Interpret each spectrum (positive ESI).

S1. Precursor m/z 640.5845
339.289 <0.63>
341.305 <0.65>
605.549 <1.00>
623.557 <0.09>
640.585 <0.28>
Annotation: diacylglycerol; DG 18:0_18:1; C39H74O5; [M+NH4]+. Chain lengths come from the fragments; sn-positions and double-bond positions are open. RT 8.5 min.
Assigned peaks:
- m/z 339.289 C21H39O3+
- m/z 341.305 C21H41O3+
- m/z 605.549 C39H73O4+ (loss of H2O + NH3)
- m/z 640.585 precursor

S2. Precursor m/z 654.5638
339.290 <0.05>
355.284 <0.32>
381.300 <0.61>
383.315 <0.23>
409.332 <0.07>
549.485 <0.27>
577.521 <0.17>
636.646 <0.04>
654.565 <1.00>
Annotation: C39H76NO6+; most likely C39H72O6 as [M+NH4]+. No structure assigned. RT 8.5 min.
Assigned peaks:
- m/z 339.290 C21H39O3+
- m/z 355.284 C21H39O4+
- m/z 381.300 C23H41O4+
- m/z 383.315 C23H43O4+
- m/z 409.332 C25H45O4+
- m/z 549.485 C35H65O4+
- m/z 577.521 C37H69O4+ (loss of C2H7NO2)
- m/z 654.565 precursor

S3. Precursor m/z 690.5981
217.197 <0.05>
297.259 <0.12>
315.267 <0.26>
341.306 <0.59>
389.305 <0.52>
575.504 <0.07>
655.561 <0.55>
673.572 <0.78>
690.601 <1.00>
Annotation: Head-group and chain ions give diacylglycerol: DG 18:0_22:4, C43H76O5, [M+NH4]+. RT 8.5 min.
Assigned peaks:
- m/z 217.197 C16H25+
- m/z 297.259 C22H33+
- m/z 315.267 C22H35O+
- m/z 341.306 C21H41O3+
- m/z 389.305 C25H41O3+
- m/z 575.504 C37H67O4+
- m/z 690.601 precursor

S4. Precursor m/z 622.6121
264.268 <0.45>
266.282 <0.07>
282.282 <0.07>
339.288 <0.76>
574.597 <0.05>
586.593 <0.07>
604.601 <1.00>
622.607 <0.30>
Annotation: Fragments are those of a ceramide. Mass fits Cer 18:1;O2/22:0, C40H79NO3, as [M+H]+. Double-bond positions are not determined. RT 8.5 min.
Assigned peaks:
- m/z 264.268 C18H34N+
- m/z 339.288 C21H39O3+
- m/z 586.593 C40H76NO+ (loss of 2 H2O)
- m/z 604.601 C40H78NO2+ (loss of H2O)
- m/z 622.607 precursor

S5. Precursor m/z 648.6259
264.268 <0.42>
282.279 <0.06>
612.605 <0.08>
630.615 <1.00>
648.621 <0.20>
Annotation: Fragments are those of a ceramide. Mass fits Cer 18:1;O2/24:1, C42H81NO3, as [M+H]+. RT 8.6 min.
Assigned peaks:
- m/z 264.268 C18H34N+
- m/z 282.279 C18H36NO+
- m/z 612.605 C42H78NO+ (loss of 2 H2O)
- m/z 630.615 C42H80NO2+ (loss of H2O)

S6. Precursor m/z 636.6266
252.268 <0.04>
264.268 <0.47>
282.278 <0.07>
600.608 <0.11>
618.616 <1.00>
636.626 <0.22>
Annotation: Level 3: Cer 18:1;O2/23:0 | C41H81NO3 | [M+H]+. RT 8.8 min.
Assigned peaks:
- m/z 252.268 C17H34N+
- m/z 264.268 C18H34N+
- m/z 282.278 C18H36NO+
- m/z 600.608 C41H78NO+ (loss of 2 H2O)
- m/z 618.616 C41H80NO2+ (loss of H2O)
- m/z 636.626 precursor

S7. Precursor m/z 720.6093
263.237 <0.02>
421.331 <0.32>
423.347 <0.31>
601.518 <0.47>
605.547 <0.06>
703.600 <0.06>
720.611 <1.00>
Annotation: C44H82NO6+; most likely C44H78O6 as [M+NH4]+. No structure assigned. RT 8.9 min.
Assigned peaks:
- m/z 263.237 C18H31O+
- m/z 421.331 C26H45O4+
- m/z 423.347 C26H47O4+
- m/z 601.518 C39H69O4+
- m/z 605.547 C39H73O4+
- m/z 720.611 precursor

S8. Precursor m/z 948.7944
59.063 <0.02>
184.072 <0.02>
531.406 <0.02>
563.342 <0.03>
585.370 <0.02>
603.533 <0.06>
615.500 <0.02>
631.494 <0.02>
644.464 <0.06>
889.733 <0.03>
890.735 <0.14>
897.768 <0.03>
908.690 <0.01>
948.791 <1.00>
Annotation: Level 3: TG 58:8 | C61H102O6 | [M+NH4]+. Only the total of carbons and double bonds is known. RT 8.9 min.
Assigned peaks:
- m/z 531.406 C33H55O5+
- m/z 603.533 C39H71O4+
- m/z 615.500 C39H67O5+
- m/z 631.494 C39H67O6+
- m/z 889.733 C58H97O6+ (loss of C3H9N)
- m/z 890.735 C58H98O6+•

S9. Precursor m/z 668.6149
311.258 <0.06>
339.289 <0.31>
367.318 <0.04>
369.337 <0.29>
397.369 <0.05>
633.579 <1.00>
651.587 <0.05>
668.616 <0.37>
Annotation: Fragments are those of a diacylglycerol. Mass fits DG 18:1_20:0, C41H78O5, as [M+NH4]+. RT 9.0 min.
Assigned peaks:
- m/z 311.258 C19H35O3+
- m/z 339.289 C21H39O3+
- m/z 369.337 C23H45O3+
- m/z 397.369 C25H49O3+
- m/z 633.579 C41H77O4+ (loss of H2O + NH3)
- m/z 668.616 precursor

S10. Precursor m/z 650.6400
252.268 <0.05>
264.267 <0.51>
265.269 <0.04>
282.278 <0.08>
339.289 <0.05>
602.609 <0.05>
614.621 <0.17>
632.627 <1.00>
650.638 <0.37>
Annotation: Head-group and chain ions give ceramide: Cer 18:1;O2/24:0, C42H83NO3, [M+H]+. RT 9.0 min.
Assigned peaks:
- m/z 252.268 C17H34N+
- m/z 264.267 C18H34N+
- m/z 282.278 C18H36NO+
- m/z 339.289 C21H39O3+
- m/z 614.621 C42H80NO+ (loss of 2 H2O)
- m/z 650.638 precursor

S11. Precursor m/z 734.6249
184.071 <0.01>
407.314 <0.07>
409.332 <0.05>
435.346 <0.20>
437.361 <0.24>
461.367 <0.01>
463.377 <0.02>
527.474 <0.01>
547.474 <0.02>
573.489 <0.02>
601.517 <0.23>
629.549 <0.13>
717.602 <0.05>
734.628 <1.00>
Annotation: Level 3: TG 42:3 | C45H80O6 | [M+NH4]+. Sum composition; the individual chains are not resolved. RT 9.1 min.
Assigned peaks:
- m/z 407.314 C25H43O4+
- m/z 409.332 C25H45O4+
- m/z 435.346 C27H47O4+
- m/z 437.361 C27H49O4+
- m/z 463.377 C29H51O4+
- m/z 547.474 C35H63O4+
- m/z 573.489 C37H65O4+
- m/z 601.517 C39H69O4+
- m/z 629.549 C41H73O4+
- m/z 717.602 C45H81O6+ (loss of NH3)
- m/z 734.628 precursor

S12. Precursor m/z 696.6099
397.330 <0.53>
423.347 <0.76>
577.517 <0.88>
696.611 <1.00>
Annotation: C42H82NO6+; most likely C42H78O6 as [M+NH4]+. No structure assigned. RT 9.1 min.
Assigned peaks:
- m/z 397.330 C24H45O4+
- m/z 423.347 C26H47O4+
- m/z 577.517 C37H69O4+
- m/z 696.611 precursor

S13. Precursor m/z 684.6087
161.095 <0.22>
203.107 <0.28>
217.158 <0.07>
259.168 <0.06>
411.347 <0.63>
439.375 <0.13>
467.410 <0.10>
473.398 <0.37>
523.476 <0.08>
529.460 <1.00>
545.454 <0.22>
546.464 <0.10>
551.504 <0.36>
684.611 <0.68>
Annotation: Level 3: TG 38:0 | C41H78O6 | [M+NH4]+. RT 9.2 min.
Assigned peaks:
- m/z 161.095 C11H13O+
- m/z 203.107 C13H15O2+
- m/z 217.158 C15H21O+
- m/z 411.347 C25H47O4+
- m/z 467.410 C29H55O4+
- m/z 523.476 C33H63O4+
- m/z 551.504 C35H67O4+
- m/z 684.611 precursor

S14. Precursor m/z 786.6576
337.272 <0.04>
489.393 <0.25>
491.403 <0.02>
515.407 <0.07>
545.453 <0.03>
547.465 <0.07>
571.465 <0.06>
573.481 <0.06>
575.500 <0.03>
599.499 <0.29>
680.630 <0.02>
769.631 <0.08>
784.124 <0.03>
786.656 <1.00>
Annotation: [M+NH4]+ of TG 46:5, C49H84O6 (rule-based lipid annotation). Sum composition; the individual chains are not resolved. RT 9.2 min.
Assigned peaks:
- m/z 337.272 C21H37O3+
- m/z 489.393 C31H53O4+
- m/z 515.407 C33H55O4+
- m/z 769.631 C49H85O6+ (loss of NH3)
- m/z 786.656 precursor

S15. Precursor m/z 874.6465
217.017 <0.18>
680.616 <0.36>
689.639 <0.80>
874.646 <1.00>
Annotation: Fragments are those of a phosphatidylserine. Mass fits PS 42:1, C48H92NO10P, as [M+H]+. RT 9.2 min.

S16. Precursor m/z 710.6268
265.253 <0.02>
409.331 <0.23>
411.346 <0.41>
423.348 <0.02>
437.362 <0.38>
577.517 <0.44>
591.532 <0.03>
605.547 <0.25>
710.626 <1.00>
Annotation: triacylglycerol; TG 40:1; C43H80O6; [M+NH4]+. RT 9.3 min.
Assigned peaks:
- m/z 265.253 C18H33O+
- m/z 409.331 C25H45O4+
- m/z 411.346 C25H47O4+
- m/z 423.348 C26H47O4+
- m/z 437.362 C27H49O4+
- m/z 577.517 C37H69O4+
- m/z 591.532 C38H71O4+
- m/z 605.547 C39H73O4+
- m/z 710.626 precursor

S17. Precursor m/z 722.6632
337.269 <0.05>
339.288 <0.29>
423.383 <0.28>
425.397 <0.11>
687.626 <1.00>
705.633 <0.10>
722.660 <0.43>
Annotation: Lipid: DG 42:2 (C45H84O5, [M+NH4]+). RT 9.4 min.
Assigned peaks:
- m/z 339.288 C21H39O3+
- m/z 423.383 C27H51O3+
- m/z 425.397 C27H53O3+
- m/z 687.626 C45H83O4+ (loss of H2O + NH3)
- m/z 722.660 precursor

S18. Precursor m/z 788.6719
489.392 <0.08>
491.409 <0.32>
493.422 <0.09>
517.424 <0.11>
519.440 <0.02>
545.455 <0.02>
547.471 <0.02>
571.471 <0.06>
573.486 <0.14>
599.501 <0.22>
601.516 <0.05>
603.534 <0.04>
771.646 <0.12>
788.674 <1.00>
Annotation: Level 3: TG 46:4 | C49H86O6 | [M+NH4]+. RT 9.4 min.
Assigned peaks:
- m/z 489.392 C31H53O4+
- m/z 491.409 C31H55O4+
- m/z 517.424 C33H57O4+
- m/z 519.440 C33H59O4+
- m/z 545.455 C35H61O4+
- m/z 547.471 C35H63O4+
- m/z 571.471 C37H63O4+
- m/z 573.486 C37H65O4+
- m/z 599.501 C39H67O4+
- m/z 601.516 C39H69O4+
- m/z 603.534 C39H71O4+
- m/z 771.646 C49H87O6+ (loss of NH3)
- m/z 788.674 precursor

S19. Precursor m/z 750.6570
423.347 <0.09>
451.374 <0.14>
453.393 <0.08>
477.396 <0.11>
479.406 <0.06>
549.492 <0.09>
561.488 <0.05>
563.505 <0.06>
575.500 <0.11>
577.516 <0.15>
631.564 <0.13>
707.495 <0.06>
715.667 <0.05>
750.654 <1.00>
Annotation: Lipid: TG 43:2 (C46H84O6, [M+NH4]+). RT 9.5 min.
Assigned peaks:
- m/z 423.347 C26H47O4+
- m/z 453.393 C28H53O4+
- m/z 477.396 C30H53O4+
- m/z 549.492 C35H65O4+
- m/z 561.488 C36H65O4+
- m/z 563.505 C36H67O4+
- m/z 575.500 C37H67O4+
- m/z 631.564 C41H75O4+
- m/z 750.654 precursor

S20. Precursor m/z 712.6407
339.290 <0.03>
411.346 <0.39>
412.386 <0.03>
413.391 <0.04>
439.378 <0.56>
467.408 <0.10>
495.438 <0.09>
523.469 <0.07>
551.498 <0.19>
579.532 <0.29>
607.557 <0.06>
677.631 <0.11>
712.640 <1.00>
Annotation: triacylglycerol; TG 40:0; C43H82O6; [M+NH4]+. Sum composition; the individual chains are not resolved. RT 9.6 min.
Assigned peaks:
- m/z 339.290 C21H39O3+
- m/z 411.346 C25H47O4+
- m/z 439.378 C27H51O4+
- m/z 467.408 C29H55O4+
- m/z 495.438 C31H59O4+
- m/z 579.532 C37H71O4+
- m/z 712.640 precursor

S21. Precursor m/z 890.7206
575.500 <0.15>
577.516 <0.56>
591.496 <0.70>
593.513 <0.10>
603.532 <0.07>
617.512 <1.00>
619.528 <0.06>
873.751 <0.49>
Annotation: Ion formula probably C57H96NO6+. RT 9.6 min.
Assigned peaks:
- m/z 577.516 C37H69O4+
- m/z 591.496 C37H67O5+
- m/z 593.513 C37H69O5+
- m/z 603.532 C39H71O4+
- m/z 617.512 C39H69O5+
- m/z 619.528 C39H71O5+

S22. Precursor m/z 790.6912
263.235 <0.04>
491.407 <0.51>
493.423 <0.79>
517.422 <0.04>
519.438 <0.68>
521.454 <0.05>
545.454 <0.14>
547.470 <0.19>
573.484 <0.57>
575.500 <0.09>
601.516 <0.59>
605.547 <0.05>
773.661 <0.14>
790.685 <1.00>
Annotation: triacylglycerol; TG 46:3; C49H88O6; [M+NH4]+. RT 9.7 min.
Assigned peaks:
- m/z 491.407 C31H55O4+
- m/z 493.423 C31H57O4+
- m/z 519.438 C33H59O4+
- m/z 521.454 C33H61O4+
- m/z 545.454 C35H61O4+
- m/z 547.470 C35H63O4+
- m/z 605.547 C39H73O4+
- m/z 790.685 precursor

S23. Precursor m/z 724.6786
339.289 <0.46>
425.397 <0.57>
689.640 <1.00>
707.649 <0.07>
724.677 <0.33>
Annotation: [M+NH4]+ of DG 18:1_24:0, C45H86O5 (rule-based lipid annotation). RT 9.7 min.
Assigned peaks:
- m/z 339.289 C21H39O3+
- m/z 425.397 C27H53O3+
- m/z 724.677 precursor

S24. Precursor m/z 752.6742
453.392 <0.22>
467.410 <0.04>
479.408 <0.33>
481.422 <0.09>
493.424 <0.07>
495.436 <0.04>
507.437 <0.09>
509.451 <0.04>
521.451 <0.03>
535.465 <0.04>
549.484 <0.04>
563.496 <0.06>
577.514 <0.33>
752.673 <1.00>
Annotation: Level 3: TG 43:1 | C46H86O6 | [M+NH4]+. RT 9.7 min.
Assigned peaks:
- m/z 453.392 C28H53O4+
- m/z 467.410 C29H55O4+
- m/z 479.408 C30H55O4+
- m/z 493.424 C31H57O4+
- m/z 752.673 precursor

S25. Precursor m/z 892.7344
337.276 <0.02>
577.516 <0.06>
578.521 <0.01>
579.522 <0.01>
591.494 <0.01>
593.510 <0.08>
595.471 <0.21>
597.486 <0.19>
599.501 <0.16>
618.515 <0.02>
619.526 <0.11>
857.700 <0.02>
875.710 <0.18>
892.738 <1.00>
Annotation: triacylglycerol; TG 54:8; C57H94O6; [M+NH4]+. RT 9.8 min.
Assigned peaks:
- m/z 337.276 C21H37O3+
- m/z 577.516 C37H69O4+
- m/z 595.471 C39H63O4+
- m/z 597.486 C39H65O4+
- m/z 599.501 C39H67O4+
- m/z 619.526 C39H71O5+
- m/z 857.700 C57H93O5+ (loss of H2O + NH3)
- m/z 875.710 C57H95O6+ (loss of NH3)
- m/z 892.738 precursor

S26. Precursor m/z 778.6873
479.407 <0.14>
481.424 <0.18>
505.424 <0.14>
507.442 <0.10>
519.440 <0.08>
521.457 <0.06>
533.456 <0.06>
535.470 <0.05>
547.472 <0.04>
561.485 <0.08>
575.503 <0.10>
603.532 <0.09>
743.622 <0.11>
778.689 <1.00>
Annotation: Level 3: TG 45:2 | C48H88O6 | [M+NH4]+. Only the total of carbons and double bonds is known. RT 9.8 min.
Assigned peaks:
- m/z 481.424 C30H57O4+
- m/z 505.424 C32H57O4+
- m/z 507.442 C32H59O4+
- m/z 519.440 C33H59O4+
- m/z 521.457 C33H61O4+
- m/z 533.456 C34H61O4+
- m/z 535.470 C34H63O4+
- m/z 547.472 C35H63O4+
- m/z 561.485 C36H65O4+
- m/z 575.503 C37H67O4+
- m/z 603.532 C39H71O4+
- m/z 778.689 precursor

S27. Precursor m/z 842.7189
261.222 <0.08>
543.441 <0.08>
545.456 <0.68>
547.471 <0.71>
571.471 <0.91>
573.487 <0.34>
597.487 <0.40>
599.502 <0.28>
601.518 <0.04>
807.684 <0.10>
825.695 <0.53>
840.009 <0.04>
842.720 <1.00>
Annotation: Lipid: TG 50:5 (C53H92O6, [M+NH4]+). RT 9.8 min.
Assigned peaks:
- m/z 261.222 C18H29O+
- m/z 543.441 C35H59O4+
- m/z 545.456 C35H61O4+
- m/z 547.471 C35H63O4+
- m/z 571.471 C37H63O4+
- m/z 573.487 C37H65O4+
- m/z 597.487 C39H65O4+
- m/z 599.502 C39H67O4+
- m/z 601.518 C39H69O4+
- m/z 807.684 C53H91O5+ (loss of H2O + NH3)
- m/z 825.695 C53H93O6+ (loss of NH3)
- m/z 842.720 precursor

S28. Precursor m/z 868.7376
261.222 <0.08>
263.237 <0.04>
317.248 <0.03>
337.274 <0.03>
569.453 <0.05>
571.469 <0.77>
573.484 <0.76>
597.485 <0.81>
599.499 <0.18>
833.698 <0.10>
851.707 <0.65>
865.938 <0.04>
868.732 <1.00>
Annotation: triacylglycerol; TG 52:6; C55H94O6; [M+NH4]+. RT 9.8 min.
Assigned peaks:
- m/z 261.222 C18H29O+
- m/z 263.237 C18H31O+
- m/z 317.248 C21H33O2+
- m/z 337.274 C21H37O3+
- m/z 571.469 C37H63O4+
- m/z 597.485 C39H65O4+
- m/z 833.698 C55H93O5+ (loss of H2O + NH3)
- m/z 868.732 precursor

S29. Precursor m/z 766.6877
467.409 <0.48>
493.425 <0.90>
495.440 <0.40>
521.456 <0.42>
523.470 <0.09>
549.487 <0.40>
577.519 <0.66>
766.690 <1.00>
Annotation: triacylglycerol; TG 44:1; C47H88O6; [M+NH4]+. Sum composition; the individual chains are not resolved. RT 9.9 min.
Assigned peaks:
- m/z 467.409 C29H55O4+
- m/z 493.425 C31H57O4+
- m/z 495.440 C31H59O4+
- m/z 521.456 C33H61O4+
- m/z 523.470 C33H63O4+
- m/z 549.487 C35H65O4+
- m/z 577.519 C37H69O4+
- m/z 766.690 precursor

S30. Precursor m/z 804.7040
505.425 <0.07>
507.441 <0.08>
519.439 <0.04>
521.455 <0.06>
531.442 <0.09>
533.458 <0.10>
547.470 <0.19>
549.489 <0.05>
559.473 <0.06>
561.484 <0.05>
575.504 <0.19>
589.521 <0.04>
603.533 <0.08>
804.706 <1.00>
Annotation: triacylglycerol; TG 47:3; C50H90O6; [M+NH4]+. RT 9.9 min.
Assigned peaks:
- m/z 505.425 C32H57O4+
- m/z 507.441 C32H59O4+
- m/z 519.439 C33H59O4+
- m/z 521.455 C33H61O4+
- m/z 531.442 C34H59O4+
- m/z 533.458 C34H61O4+
- m/z 547.470 C35H63O4+
- m/z 549.489 C35H65O4+
- m/z 559.473 C36H63O4+
- m/z 575.504 C37H67O4+
- m/z 589.521 C38H69O4+
- m/z 603.533 C39H71O4+
- m/z 804.706 precursor

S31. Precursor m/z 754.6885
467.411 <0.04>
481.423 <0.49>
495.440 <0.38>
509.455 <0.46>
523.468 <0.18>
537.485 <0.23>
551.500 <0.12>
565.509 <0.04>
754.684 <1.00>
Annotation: [M+NH4]+ of TG 43:0, C46H88O6 (rule-based lipid annotation). RT 10.0 min.
Assigned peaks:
- m/z 467.411 C29H55O4+
- m/z 481.423 C30H57O4+
- m/z 495.440 C31H59O4+
- m/z 509.455 C32H61O4+
- m/z 754.684 precursor

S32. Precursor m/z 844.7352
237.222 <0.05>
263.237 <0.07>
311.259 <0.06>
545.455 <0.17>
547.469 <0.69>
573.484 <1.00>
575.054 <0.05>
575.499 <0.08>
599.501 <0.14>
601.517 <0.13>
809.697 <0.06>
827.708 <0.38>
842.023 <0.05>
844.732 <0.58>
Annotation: [M+NH4]+ of TG 50:4, C53H94O6 (rule-based lipid annotation). RT 10.0 min.
Assigned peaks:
- m/z 237.222 C16H29O+
- m/z 263.237 C18H31O+
- m/z 311.259 C19H35O3+
- m/z 545.455 C35H61O4+
- m/z 547.469 C35H63O4+
- m/z 599.501 C39H67O4+
- m/z 601.517 C39H69O4+
- m/z 827.708 C53H95O6+ (loss of NH3)
- m/z 844.732 precursor

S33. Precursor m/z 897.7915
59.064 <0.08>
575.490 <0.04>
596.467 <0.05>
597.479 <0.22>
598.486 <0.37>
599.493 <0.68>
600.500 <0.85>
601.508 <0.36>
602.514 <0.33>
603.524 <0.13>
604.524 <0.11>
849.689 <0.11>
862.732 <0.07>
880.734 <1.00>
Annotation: Unknown. RT 10.0 min.

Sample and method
Sample origin: Mus musculus
Health: diabetic
Material: Sciatic Nerve
Method: positive ion mode
Genotype: db/db diabetic
Title: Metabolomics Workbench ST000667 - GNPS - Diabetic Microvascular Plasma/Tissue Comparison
